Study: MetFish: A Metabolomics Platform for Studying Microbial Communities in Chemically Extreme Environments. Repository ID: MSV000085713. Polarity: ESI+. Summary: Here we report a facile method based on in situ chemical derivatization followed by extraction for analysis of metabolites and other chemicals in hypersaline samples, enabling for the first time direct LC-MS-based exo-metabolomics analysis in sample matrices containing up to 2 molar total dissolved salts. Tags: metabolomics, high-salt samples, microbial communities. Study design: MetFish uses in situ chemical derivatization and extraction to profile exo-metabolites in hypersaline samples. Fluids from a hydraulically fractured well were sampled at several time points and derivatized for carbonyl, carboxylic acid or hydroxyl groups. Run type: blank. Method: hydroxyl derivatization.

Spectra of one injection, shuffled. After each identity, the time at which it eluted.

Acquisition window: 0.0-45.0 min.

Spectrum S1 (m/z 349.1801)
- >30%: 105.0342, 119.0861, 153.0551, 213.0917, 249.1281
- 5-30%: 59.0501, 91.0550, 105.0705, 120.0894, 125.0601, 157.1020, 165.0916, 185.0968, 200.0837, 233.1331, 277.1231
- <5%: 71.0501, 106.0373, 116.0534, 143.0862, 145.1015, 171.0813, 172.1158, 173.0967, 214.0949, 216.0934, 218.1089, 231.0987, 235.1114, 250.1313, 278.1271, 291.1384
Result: Precursor ion composition C23H25O3+; no structure assigned. Retention time: 29.44 min.
Assigned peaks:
59.0501 C3H7O+
71.0501 C4H7O+
91.0550 C7H7+
105.0342 C7H5O+
105.0705 C8H9+
119.0861 C9H11+
125.0601 C7H9O2+
153.0551 C8H9O3+
157.1020 C12H13+
165.0916 C10H13O2+
171.0813 C12H11O+
185.0968 C13H13O+
200.0837 C13H12O2+•
213.0917 C14H13O2+
233.1331 C18H17+
249.1281 C18H17O+
277.1231 C19H17O2+

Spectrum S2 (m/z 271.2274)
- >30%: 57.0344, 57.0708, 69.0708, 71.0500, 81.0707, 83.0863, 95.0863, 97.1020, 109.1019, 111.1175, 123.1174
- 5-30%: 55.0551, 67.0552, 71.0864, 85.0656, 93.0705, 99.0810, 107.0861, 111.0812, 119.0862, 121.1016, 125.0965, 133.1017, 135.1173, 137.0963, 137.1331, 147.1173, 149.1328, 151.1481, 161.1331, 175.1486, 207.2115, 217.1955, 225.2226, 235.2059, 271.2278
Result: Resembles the [M+H]+ spectrum of FA 18:2;O (m/z 297.2424); the precursor differs by -C2H2. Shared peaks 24, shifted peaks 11. That gives C16H30O3 ([M+H]+). Likely change: C2H2 fewer. Treat the relationship as a lead only. Retention time: 29.23 min.
Assigned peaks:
55.0551 C4H7+
57.0344 C3H5O+
57.0708 C4H9+
67.0552 C5H7+
69.0708 C5H9+
71.0500 C4H7O+
71.0864 C5H11+
81.0707 C6H9+
83.0863 C6H11+
85.0656 C5H9O+
93.0705 C7H9+
95.0863 C7H11+
97.1020 C7H13+
99.0810 C6H11O+
107.0861 C8H11+
109.1019 C8H13+
111.0812 C7H11O+
111.1175 C8H15+
119.0862 C9H11+
121.1016 C9H13+
123.1174 C9H15+
125.0965 C8H13O+
133.1017 C10H13+
135.1173 C10H15+
137.1331 C10H17+
147.1173 C11H15+
149.1328 C11H17+
217.1955 C16H25+
271.2278 C16H31O3+ precursor

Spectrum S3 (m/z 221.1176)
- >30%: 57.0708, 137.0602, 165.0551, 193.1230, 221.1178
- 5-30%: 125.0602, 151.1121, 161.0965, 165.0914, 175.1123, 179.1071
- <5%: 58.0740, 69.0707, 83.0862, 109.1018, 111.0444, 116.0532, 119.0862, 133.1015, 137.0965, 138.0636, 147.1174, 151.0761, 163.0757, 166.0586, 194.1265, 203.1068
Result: Composition C13H17O3+; not identified further. Retention time: 27.80 min.
Assigned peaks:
57.0708 C4H9+
125.0602 C7H9O2+
133.1015 C10H13+
137.0602 C8H9O2+
137.0965 C9H13O+
151.0761 C9H11O2+
151.1121 C10H15O+
161.0965 C11H13O+
165.0551 C9H9O3+
165.0914 C10H13O2+
175.1123 C12H15O+
179.1071 C11H15O2+
193.1230 C12H17O2+
221.1178 C13H17O3+ precursor

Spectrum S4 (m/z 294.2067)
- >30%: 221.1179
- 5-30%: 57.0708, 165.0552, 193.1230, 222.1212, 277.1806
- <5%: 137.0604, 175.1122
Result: Composition C17H28NO3+; not identified further. Retention time: 27.89 min.
Assigned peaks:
57.0708 C4H9+
165.0552 C9H9O3+
193.1230 C12H17O2+
221.1179 C13H17O3+
277.1806 C17H25O3+

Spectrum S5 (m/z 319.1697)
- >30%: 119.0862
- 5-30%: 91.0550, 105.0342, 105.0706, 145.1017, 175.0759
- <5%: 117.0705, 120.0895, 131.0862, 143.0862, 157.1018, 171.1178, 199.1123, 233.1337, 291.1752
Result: Composition C22H23O2+; not identified further. Retention time: 27.62 min.
Assigned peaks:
91.0550 C7H7+
105.0342 C7H5O+
105.0706 C8H9+
119.0862 C9H11+
143.0862 C11H11+
145.1017 C11H13+
175.0759 C11H11O2+

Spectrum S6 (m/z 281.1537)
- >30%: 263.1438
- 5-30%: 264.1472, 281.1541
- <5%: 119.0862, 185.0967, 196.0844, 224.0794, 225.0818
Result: Likely formula C19H20O2 ([M+H]+, ion C19H21O2+). Retention time: 28.21 min.
Assigned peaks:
263.1438 C19H19O+
281.1541 C19H21O2+ precursor

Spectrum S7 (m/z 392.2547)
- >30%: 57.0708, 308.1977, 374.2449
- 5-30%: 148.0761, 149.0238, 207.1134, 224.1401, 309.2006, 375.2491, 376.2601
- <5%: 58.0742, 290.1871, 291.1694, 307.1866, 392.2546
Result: Likely formula C21H33N3O4 ([M+H]+, ion C21H34N3O4+). Retention time: 26.59 min.
Assigned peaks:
57.0708 C4H9+
148.0761 C9H10NO+
149.0238 C8H5O3+
207.1134 C11H15N2O2+
224.1401 C11H18N3O2+
290.1871 C16H24N3O2+
308.1977 C16H26N3O3+
374.2449 C21H32N3O3+
392.2546 C21H34N3O4+ precursor
Structure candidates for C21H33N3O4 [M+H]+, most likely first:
CC(C)(C)C(=O)Nc1cc(NC(=O)C(C)(C)C)c(O)c(NC(=O)C(C)(C)C)c1 (in silico), p=0.19
not listed, p=0.81

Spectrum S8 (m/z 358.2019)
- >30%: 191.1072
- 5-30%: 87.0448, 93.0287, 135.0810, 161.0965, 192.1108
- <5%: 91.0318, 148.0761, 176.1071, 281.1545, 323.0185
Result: Composition C21H28NO4+; not identified further. Likely class: Benzene and substituted derivatives. Retention time: 26.52 min.
Assigned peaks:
87.0448 C4H7O2+
135.0810 C9H11O+
161.0965 C11H13O+
191.1072 C12H15O2+

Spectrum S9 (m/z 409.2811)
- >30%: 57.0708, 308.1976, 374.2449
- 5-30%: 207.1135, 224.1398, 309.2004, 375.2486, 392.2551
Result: Tentative composition C21H37N4O4+. Retention time: 25.72 min.
Assigned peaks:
57.0708 C4H9+
207.1135 C11H15N2O2+
224.1398 C11H18N3O2+
308.1976 C16H26N3O3+
374.2449 C21H32N3O3+

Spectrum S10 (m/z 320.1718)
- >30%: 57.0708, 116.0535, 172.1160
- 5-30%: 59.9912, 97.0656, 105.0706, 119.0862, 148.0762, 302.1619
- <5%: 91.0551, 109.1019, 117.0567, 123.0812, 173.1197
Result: Likely formula C15H29NO2S2 ([M+H]+, ion C15H30NO2S2+). Retention time: 29.23 min.
Assigned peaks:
57.0708 C4H9+
59.9912 CH2NS+
97.0656 C6H9O+
105.0706 C8H9+
116.0535 C5H10NS+
119.0862 C9H11+
148.0762 C9H10NO+
172.1160 C9H18NS+
302.1619 C15H28NOS2+

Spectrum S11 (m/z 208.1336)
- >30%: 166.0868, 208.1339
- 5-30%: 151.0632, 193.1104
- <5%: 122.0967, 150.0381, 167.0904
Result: Composition C12H18NO2+; not identified further. Retention time: 25.85 min.
Assigned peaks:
151.0632 C8H9NO2+•
166.0868 C9H12NO2+
193.1104 C11H15NO2+•
208.1339 C12H18NO2+ precursor

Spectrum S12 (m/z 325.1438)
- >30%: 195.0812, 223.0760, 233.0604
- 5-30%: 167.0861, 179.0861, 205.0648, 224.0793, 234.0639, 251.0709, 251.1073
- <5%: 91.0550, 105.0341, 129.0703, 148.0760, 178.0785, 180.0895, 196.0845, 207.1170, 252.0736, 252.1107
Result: Composition C20H21O4+; not identified further. Retention time: 28.77 min.
Assigned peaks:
129.0703 C10H9+
167.0861 C13H11+
179.0861 C14H11+
195.0812 C14H11O+
223.0760 C15H11O2+
251.0709 C16H11O3+
251.1073 C17H15O2+

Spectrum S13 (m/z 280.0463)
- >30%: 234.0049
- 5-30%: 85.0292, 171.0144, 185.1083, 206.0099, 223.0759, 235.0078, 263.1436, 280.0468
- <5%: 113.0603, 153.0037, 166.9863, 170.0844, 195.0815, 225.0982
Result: Likely formula C13H13NO2S2 ([M+H]+, ion C13H14NO2S2+). Likely class: Benzothiazoles. Retention time: 28.84 min.
Assigned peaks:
85.0292 C4H5O2+
206.0099 C10H8NS2+
234.0049 C11H8NOS2+
280.0468 C13H14NO2S2+ precursor
Structure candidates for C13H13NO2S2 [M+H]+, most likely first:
ethyl 2-(1,3-benzothiazol-2-ylsulfanylmethyl)prop-2-enoate, C=C(CSc1nc2ccccc2s1)C(=O)OCC, p=0.20
ethyl (E)-4-(1,3-benzothiazol-2-ylsulfanyl)but-2-enoate, CCOC(=O)C=CCSc1nc2ccccc2s1, p=0.08
not listed, p=0.72

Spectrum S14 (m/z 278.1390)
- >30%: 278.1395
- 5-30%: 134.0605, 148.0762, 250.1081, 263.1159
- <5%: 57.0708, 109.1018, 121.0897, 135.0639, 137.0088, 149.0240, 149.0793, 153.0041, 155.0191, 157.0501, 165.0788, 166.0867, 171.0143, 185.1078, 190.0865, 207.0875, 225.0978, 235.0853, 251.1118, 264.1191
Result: Likely formula C15H19NO4 ([M+H]+, ion C15H20NO4+). Likely class: Benzene and substituted derivatives. Retention time: 25.62 min.
Assigned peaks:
57.0708 C4H9+
134.0605 C8H8NO+
148.0762 C9H10NO+
149.0240 C8H5O3+
166.0867 C9H12NO2+
250.1081 C13H16NO4+
263.1159 C14H17NO4+•
278.1395 C15H20NO4+ precursor
